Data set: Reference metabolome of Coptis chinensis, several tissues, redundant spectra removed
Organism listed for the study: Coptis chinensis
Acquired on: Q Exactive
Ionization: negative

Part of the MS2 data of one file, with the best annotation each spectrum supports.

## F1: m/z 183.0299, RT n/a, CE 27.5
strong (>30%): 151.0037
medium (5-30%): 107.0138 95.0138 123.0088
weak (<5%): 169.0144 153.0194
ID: Likely formula C8H8O5 ([M-H]-, ion C8H7O5-). Likely class: Benzene and substituted derivatives. (p = 0.99).
Chance of each structure for C8H8O5 [M-H]-: methyl 2,3,4-trihydroxybenzoate, COC(=O)c1ccc(O)c(O)c1O: 32%; methyl 2,3,6-trihydroxybenzoate, COC(=O)c1c(O)ccc(O)c1O: 10%; methyl 2-(5-hydroxy-2-oxopyran-4-yl)acetate, COC(=O)Cc1cc(=O)occ1O: 3%; methyl 4,5-dihydroxy-3-oxocyclohexa-1,5-diene-1-carboxylate, COC(=O)C1=CC(=O)C(O)C(O)=C1: 3%; something else: 52%
Fragment ions: m/z 169.0144 C7H5O5-; m/z 153.0194 C7H5O4-; m/z 95.0138 C5H3O2-

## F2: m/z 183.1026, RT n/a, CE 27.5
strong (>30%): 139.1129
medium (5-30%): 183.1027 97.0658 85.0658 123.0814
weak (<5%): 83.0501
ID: The ion is C10H15O3-. (p = 1.00).
Fragment ions: m/z 183.1027 C10H15O3- precursor; m/z 139.1129 C9H15O-; m/z 123.0814 C8H11O-; m/z 97.0658 C6H9O-; m/z 85.0658 C5H9O-

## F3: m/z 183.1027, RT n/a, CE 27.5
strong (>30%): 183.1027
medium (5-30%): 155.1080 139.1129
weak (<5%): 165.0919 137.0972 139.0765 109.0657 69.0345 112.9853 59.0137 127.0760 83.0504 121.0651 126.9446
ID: The ion is C10H15O3-. Likely class: Fatty Acyls. (p = 1.00).
Fragment ions: m/z 183.1027 C10H15O3- precursor; m/z 165.0919 C10H13O2-; m/z 155.1080 C9H15O2-; m/z 139.1129 C9H15O-; m/z 139.0765 C8H11O2-; m/z 137.0972 C9H13O-; m/z 127.0760 C7H11O2-; m/z 121.0651 C8H9O-; m/z 109.0657 C7H9O-; m/z 83.0504 C5H7O-; m/z 69.0345 C4H5O-; m/z 59.0137 C2H3O2-
